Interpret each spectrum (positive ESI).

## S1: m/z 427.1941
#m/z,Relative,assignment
55.055,3,C4H7+
67.055,5,C5H7+
71.049,5,C4H7O+
79.054,9,C6H7+
81.070,10,C6H9+
83.010,5,C2H4NaO2+
83.049,48,C5H7O+
89.060,6,C4H9O2+
91.054,12,C7H7+
93.070,13,C7H9+
95.086,8,C7H11+
105.070,18,C8H9+
107.086,6,C8H11+
109.065,5,C7H9O+
119.086,21,C9H11+
121.101,27,C9H13+
123.117,3,C9H15+
133.086,3,
143.107,12,C8H15O2+
147.117,24,C11H15+
165.127,30,C11H17O+
216.123,5,
247.131,7,C13H20NaO3+
253.104,5,C11H18NaO5+
307.151,20,C15H24NaO5+
367.173,56,C17H28NaO7+
368.176,4,
427.192,100,C19H32NaO9+ (precursor)
Assignment: Likely formula C19H32O9 ([M+Na]+, ion C19H32NaO9+). Likely class: Carboxylic acids and derivatives. RT = 4.3 min

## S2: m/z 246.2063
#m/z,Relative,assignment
57.070,5,C4H9+
58.066,1,
70.065,1,
71.086,4,
72.045,13,C3H6NO+
74.060,1,
86.097,1,
88.076,1,
100.076,1,
133.101,3,
151.112,1,
156.175,13,C10H22N+
184.170,100,C11H22NO+
184.206,39,C12H26N+
185.173,6,
185.209,2,
201.007,2,
218.212,8,C12H28NO2+
227.221,5,
228.231,2,
Assignment: Likely formula C13H27NO3 ([M+H]+, ion C13H28NO3+). RT = 4.7 min.
Possible structures for C13H27NO3 [M+H]+ (probability): CCCCCCCCN(C=O)CCOCCO (in silico): 14%; N-[2-(2-hydroxyethoxy)ethyl]nonanamide, CCCCCCCCC(=O)NCCOCCO: 8%; not listed: 78%

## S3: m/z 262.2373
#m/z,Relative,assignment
56.050,4,C3H6N+
57.070,3,C4H9+
58.066,4,C3H8N+
67.054,1,
70.065,2,C4H8N+
71.086,2,C5H11+
72.081,3,C4H10N+
74.060,8,C3H8NO+
81.070,1,
83.086,1,
84.081,2,C5H10N+
84.960,1,
85.101,1,
86.097,1,
88.076,6,C4H10NO+
90.977,5,
98.975,1,
110.071,1,
116.986,1,
118.086,3,C5H12NO2+
122.081,7,C4H12NO3+
175.028,1,
214.217,35,C13H28NO+
215.220,2,
221.117,1,
244.227,2,C14H30NO2+
244.936,7,
262.238,100,C14H32NO3+ (precursor)
Assignment: Ion formula C14H32NO3+; adduct and structure open. Likely class: Organonitrogen compounds. RT = 4.7 min.
Possible structures for C14H32NO3 [M]+ (probability): CCCCCCCCCC[N+](O)(CCO)CCO (in silico): 15%; not listed: 85%

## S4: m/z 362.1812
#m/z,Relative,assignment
67.055,1,
79.054,4,C6H7+
81.070,11,C6H9+
93.070,2,
95.049,5,C6H7O+
95.086,9,C7H11+
97.065,2,
105.070,21,C8H9+
106.073,1,
107.049,2,
107.086,1,
121.101,1,
123.080,100,C8H11O+
124.084,5,
137.096,1,
141.091,5,C8H13O2+
147.117,1,
165.091,4,C10H13O2+
183.102,37,C10H15O3+
184.105,2,
225.112,1,
232.929,1,
243.123,1,
285.134,2,
320.899,2,
338.912,1,
Assignment: Likely formula C16H24O8 ([M+NH4]+, ion C16H28NO8+). Likely class: Carboxylic acids and derivatives. RT = 4.3 min

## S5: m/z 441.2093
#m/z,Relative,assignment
71.049,57,C4H7O+
81.070,12,C6H9+
89.060,21,C4H9O2+
91.054,65,C7H7+
93.070,13,C7H9+
95.086,14,C7H11+
97.065,12,C6H9O+
105.070,29,C8H9+
119.086,100,C9H11+
120.089,25,
128.083,18,
133.086,12,
133.101,13,
135.117,13,C10H15+
147.080,14,C10H11O+
159.117,12,C12H15+
160.120,16,
161.133,10,C12H17+
179.143,12,C12H19O+
229.143,13,C12H21O4+
319.152,11,C16H24NaO5+
320.155,34,
321.165,23,
379.173,16,C18H28NaO7+
380.176,84,
381.150,25,
381.187,50,C18H30NaO7+
441.207,83,C20H34NaO9+ (precursor)
Assignment: Likely formula C20H34O9 ([M+Na]+, ion C20H34NaO9+). Likely class: Carboxylic acids and derivatives. RT = 4.5 min

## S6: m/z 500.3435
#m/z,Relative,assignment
59.050,12,C3H7O+
67.055,7,C5H7+
79.054,8,C6H7+
81.070,11,C6H9+
87.044,15,C4H7O2+
89.060,55,C4H9O2+
93.070,16,C7H9+
95.086,10,C7H11+
107.086,8,C8H11+
109.101,8,C8H13+
121.101,11,C9H13+
133.086,31,
135.091,9,
135.117,9,C10H15+
143.107,19,C8H15O2+
157.122,100,C9H17O2+
171.138,10,C10H19O2+
177.127,9,C12H17O+
225.185,29,C14H25O2+
226.188,41,
227.165,12,C13H23O3+
227.191,8,
243.196,8,C14H27O3+
244.199,8,
279.156,13,
337.163,15,
391.112,7,
441.191,7,
Assignment: Likely formula C23H46O10 ([M+NH4]+, ion C23H50NO10+). RT = 4.9 min.
Possible structures for C23H46O10 [M+NH4]+ (probability): CCCCCCC(=O)OCCOCCOCCOCCOCCOCCOCCOCCO: 43%; not listed: 57%

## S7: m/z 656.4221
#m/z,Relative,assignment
57.034,1,
67.055,3,
73.029,5,C3H5O2+
73.065,1,
79.054,4,
81.070,3,
87.044,5,C4H7O2+
89.060,30,C4H9O2+
91.054,2,
93.070,5,C7H9+
95.086,2,
97.065,1,
99.044,2,
107.086,4,C8H11+
117.070,1,
119.086,1,
121.101,2,
133.086,17,
135.117,8,C10H15+
145.101,3,
163.112,3,
169.122,5,C10H17O2+
177.112,4,C8H17O4+
225.149,100,C13H21O3+
226.152,6,
251.164,1,
269.174,2,
447.348,2,
Assignment: Likely formula C31H58O13 ([M+NH4]+, ion C31H62NO13+). RT = 4.8 min

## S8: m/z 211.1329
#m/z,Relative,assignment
55.055,5,C4H7+
67.055,19,C5H7+
69.070,35,C5H9+
71.049,23,C4H7O+
79.054,38,C6H7+
81.070,36,C6H9+
83.049,7,C5H7O+
84.960,18,
85.065,12,C5H9O+
88.953,6,
91.054,19,C7H7+
93.070,100,C7H9+
94.073,5,
95.049,59,C6H7O+
97.065,6,C6H9O+
105.070,16,C8H9+
107.086,43,C8H11+
109.065,16,C7H9O+
109.101,35,C8H13+
123.080,6,C8H11O+
123.117,8,C9H15+
133.101,33,
151.112,95,C10H15O+
152.115,7,
161.064,6,
161.958,5,
175.955,15,
184.961,7,
Assignment: Ion formula C12H19O3+; adduct and structure open. RT = 4.4 min

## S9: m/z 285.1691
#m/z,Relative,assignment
55.055,11,C4H7+
57.034,10,C3H5O+
67.055,6,C5H7+
79.054,13,C6H7+
81.070,21,C6H9+
89.060,6,C4H9O2+
91.054,6,C7H7+
93.070,24,C7H9+
95.085,18,C7H11+
105.070,31,C8H9+
107.086,49,C8H11+
109.065,10,C7H9O+
111.080,6,C7H11O+
119.086,10,C9H11+
121.101,19,C9H13+
123.080,23,C8H11O+
123.117,19,C9H15+
147.117,26,C11H15+
165.128,100,C11H17O+
166.131,7,
183.138,8,C11H19O2+
223.117,11,
225.149,52,C13H21O3+
232.122,20,
241.127,17,
244.936,30,
262.159,8,
262.947,10,
Assignment: Likely formula C15H24O5 ([M+H]+, ion C15H25O5+). RT = 4.6 min

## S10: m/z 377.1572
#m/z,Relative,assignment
79.054,7,C6H7+
81.070,8,C6H9+
84.081,8,
91.054,9,C7H7+
93.070,8,C7H9+
105.070,12,C8H9+
110.071,12,
117.070,11,C9H9+
119.086,16,C9H11+
121.064,6,C8H9O+
121.101,22,C9H13+
129.070,7,C10H9+
131.086,16,C10H11+
133.101,18,
142.078,7,
151.112,11,C10H15O+
157.101,11,C12H13+
161.133,9,C12H17+
163.112,7,C11H15O+
175.112,44,C12H15O+
181.122,12,C11H17O2+
211.133,11,C12H19O3+
227.200,10,
235.133,78,C14H19O3+
257.114,9,C14H18NaO3+
317.136,99,C16H22NaO5+
318.141,7,
377.156,100,C18H26NaO7+ (precursor)
Assignment: Likely formula C18H26O7 ([M+Na]+, ion C18H26NaO7+). RT = 4.6 min.
Possible structures for C18H26O7 [M+Na]+ (probability): CC(=O)OCC(OC(C)=O)C(OC(C)=O)C1CC(C)=C(C)CC1C=O: 33%; COC(=O)C=CCCCCC1C(OC(C)=O)CC(OC(C)=O)C1C=O: 3%; COC(=O)CC=C(C)C(C)C1C=CC(OC(C)=O)C(COC(C)=O)O1: 3%; not listed: 61%

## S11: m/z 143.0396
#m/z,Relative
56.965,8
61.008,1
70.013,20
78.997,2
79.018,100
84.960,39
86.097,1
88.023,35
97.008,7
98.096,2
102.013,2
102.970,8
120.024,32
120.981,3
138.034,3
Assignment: No annotation. RT = 4.5 min

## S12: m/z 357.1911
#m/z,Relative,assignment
67.055,27,C5H7+
71.049,52,C4H7O+
79.054,18,C6H7+
81.070,35,C6H9+
91.054,34,C7H7+
93.070,46,C7H9+
95.086,62,C7H11+
97.065,12,C6H9O+
98.975,14,
105.070,53,C8H9+
107.086,51,C8H11+
109.101,17,C8H13+
116.986,12,
117.070,20,C9H9+
119.086,88,C9H11+
123.080,100,C8H11O+
131.086,28,C10H11+
133.101,36,
135.117,71,C10H15+
153.127,50,C10H17O+
159.117,75,C12H15+
177.128,77,C12H17O+
183.102,62,C10H15O3+
237.149,37,C14H21O3+
251.095,32,
251.125,13,
257.100,27,
297.168,13,C16H25O5+
Assignment: Likely formula C18H28O7 ([M+H]+, ion C18H29O7+). RT = 4.5 min

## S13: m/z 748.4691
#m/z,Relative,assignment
67.055,4,C5H7+
73.029,13,C3H5O2+
73.065,7,C4H9O+
79.054,5,C6H7+
80.055,7,
81.034,7,C5H5O+
81.070,6,C6H9+
83.049,4,C5H7O+
87.044,25,C4H7O2+
89.060,94,C4H9O2+
91.054,5,C7H7+
93.070,5,C7H9+
95.049,4,
95.085,4,C7H11+
102.067,4,
121.101,8,C9H13+
124.081,4,
131.086,4,C10H11+
133.086,54,
139.112,7,C9H15O+
177.112,15,C8H17O4+
199.134,8,C11H19O3+
211.133,3,
221.139,4,C10H21O5+
229.144,100,C12H21O4+
230.147,6,
273.170,17,C14H25O5+
317.196,10,C16H29O6+
Assignment: Likely formula C34H66O16 ([M+NH4]+, ion C34H70NO16+). RT = 4.5 min.
Possible structures for C34H66O16 [M+NH4]+ (probability): O=C(O)CCCCCCCCC(=O)OCCOCCOCCOCCOCCOCCOCCOCCOCCOCCOCCOCCO (in silico): 8%; O=C(CCCCCCCCC(=O)OCCOCCOCCOCCOCCOCCO)OCCOCCOCCOCCOCCOCCO (in silico): 4%; not listed: 88%

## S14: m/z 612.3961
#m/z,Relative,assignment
67.055,3,
73.029,4,C3H5O2+
73.065,1,
79.054,4,
81.070,3,
87.044,4,
89.060,24,C4H9O2+
91.054,1,
93.070,4,
95.086,2,
97.065,1,
99.044,2,
107.086,3,
109.101,1,
121.101,1,
133.086,14,
135.117,8,C10H15+
145.101,2,
163.112,4,
169.122,5,C10H17O2+
177.112,3,
225.149,100,C13H21O3+
226.152,5,
251.164,1,
269.174,2,
Assignment: Likely formula C29H54O12 ([M+NH4]+, ion C29H58NO12+). RT = 4.7 min

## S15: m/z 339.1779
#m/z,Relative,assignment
67.055,2,
69.070,1,
72.081,2,
73.065,3,C4H9O+
81.070,2,C6H9+
84.960,4,
87.044,2,C4H7O2+
89.060,2,
93.070,43,C7H9+
94.073,2,
95.049,3,C6H7O+
95.085,3,C7H11+
107.085,2,C8H11+
109.101,8,C8H13+
111.081,2,
115.075,5,C6H11O2+
133.101,5,
139.112,3,C9H15O+
151.112,13,C10H15O+
211.133,3,C12H19O3+
219.136,14,C12H20NaO2+
233.116,2,
271.121,2,
279.156,46,C14H24NaO4+
280.161,4,
288.056,1,
316.052,3,
339.178,100,C16H28NaO6+ (precursor)
Assignment: Likely formula C16H28O6 ([M+Na]+, ion C16H28NaO6+). RT = 4.6 min

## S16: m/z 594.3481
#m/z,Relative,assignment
58.042,5,
71.049,3,
73.029,30,C3H5O2+
73.065,9,C4H9O+
80.055,16,
87.044,22,C4H7O2+
89.060,100,C4H9O2+
90.063,4,
102.068,18,
107.070,3,
113.060,2,
115.075,3,
117.091,4,C6H13O2+
124.081,11,
131.070,4,C6H11O3+
133.086,58,
134.089,3,
146.094,6,
155.099,6,
164.105,3,
175.096,3,
177.112,23,C8H17O4+
188.104,3,
199.124,8,
207.066,2,
221.138,9,C10H21O5+
283.174,4,
447.348,4,
Assignment: Ion formula C26H53NNaO12+; adduct and structure open. This ion alone may not settle the call. RT = 4.3 min

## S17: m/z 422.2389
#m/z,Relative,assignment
67.055,33,C5H7+
79.054,13,C6H7+
81.070,48,C6H9+
83.049,11,C5H7O+
85.065,19,C5H9O+
87.044,11,C4H7O2+
89.060,25,C4H9O2+
91.054,18,C7H7+
93.070,13,C7H9+
95.086,14,C7H11+
101.060,12,C5H9O2+
105.070,27,C8H9+
107.085,9,C8H11+
109.065,17,C7H9O+
109.101,50,C8H13+
119.086,26,C9H11+
141.091,30,C8H13O2+
147.117,100,C11H15+
165.128,30,C11H17O+
255.159,21,C14H23O4+
285.169,10,C15H25O5+
323.182,13,
333.221,9,
351.232,38,
369.243,87,
370.247,10,
387.252,25,
399.150,12,
Assignment: Likely formula C19H32O9 ([M+NH4]+, ion C19H36NO9+). RT = 4.6 min

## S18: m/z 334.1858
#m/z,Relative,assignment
55.055,2,
67.055,5,C5H7+
69.070,3,
70.066,3,
79.054,3,
81.034,3,
81.070,3,
83.049,19,C5H7O+
85.065,2,
89.060,2,
90.977,1,
93.070,8,C7H9+
95.049,3,
95.086,5,C7H11+
107.085,4,C8H11+
109.101,7,C8H13+
119.085,2,
121.101,3,
135.117,5,C10H15+
137.096,100,C9H13O+
138.100,3,
151.112,2,
197.117,11,C11H17O3+
227.200,2,
233.115,3,
275.124,1,
293.135,8,
326.166,3,
Assignment: Likely formula C15H24O7 ([M+NH4]+, ion C15H28NO7+). RT = 4.4 min.
Possible structures for C15H24O7 [M+NH4]+ (probability): (3,4-diacetyloxy-6-propan-2-yloxan-2-yl)methyl acetate, CC(=O)OCC1OC(C(C)C)CC(OC(C)=O)C1OC(C)=O: 12%; CC(=O)OC1OC(C(C)C)C(C)C(OC(C)=O)C1OC(C)=O: 10%; CC(=O)OC1C(C)OC(C(C)C)C(OC(C)=O)C1OC(C)=O: 7%; [(3R,4S,5S,6S)-4,5-diacetyloxy-6-butyloxan-3-yl] acetate, CCCCC1OCC(OC(C)=O)C(OC(C)=O)C1OC(C)=O: 5%; not listed: 66%

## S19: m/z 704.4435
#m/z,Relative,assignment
69.070,3,
71.049,2,
73.029,7,C3H5O2+
73.065,3,
80.055,3,
81.070,3,
87.044,10,C4H7O2+
89.060,55,C4H9O2+
93.070,3,
95.086,2,
102.067,3,
117.091,2,
121.101,6,C9H13+
124.081,2,
131.070,2,
133.086,32,
139.112,6,C9H15O+
177.112,10,C8H17O4+
199.134,3,
211.133,3,
221.139,2,
229.144,100,C12H21O4+
230.147,7,
255.160,3,
273.169,15,C14H25O5+
317.196,11,C16H29O6+
361.222,4,C18H33O7+
447.346,2,
Assignment: Likely formula C32H62O15 ([M+NH4]+, ion C32H66NO15+). RT = 4.4 min.
Possible structures for C32H62O15 [M+NH4]+ (probability): O=C(O)CCCCCCCCC(=O)OCCOCCOCCOCCOCCOCCOCCOCCOCCOCCOCCO (in silico): 12%; O=C(CCCCCCCCC(=O)OCCOCCOCCOCCOCCOCCO)OCCOCCOCCOCCOCCO (in silico): 4%; not listed: 84%

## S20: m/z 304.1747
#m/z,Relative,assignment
79.054,53,C6H7+
80.058,2,
81.070,1,
91.054,3,
105.070,3,
107.086,100,C8H11+
108.089,5,
109.065,2,
116.071,1,
125.096,4,
167.107,2,
205.091,2,
227.128,3,
228.126,1,
246.138,1,
258.137,2,
262.159,1,
276.148,2,
286.132,1,
Assignment: Likely formula C14H22O6 ([M+NH4]+, ion C14H26NO6+). RT = 4.6 min

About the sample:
Sample origin: Homo sapiens
Acquired on: Q Exactive
Study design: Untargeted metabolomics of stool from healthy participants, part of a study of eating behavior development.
Material: stool
Method: C18 RP-UHPLC, Q Exactive, positive mode
Extract: ethanol-water (9:1)
Clinical group: healthy
Dataset: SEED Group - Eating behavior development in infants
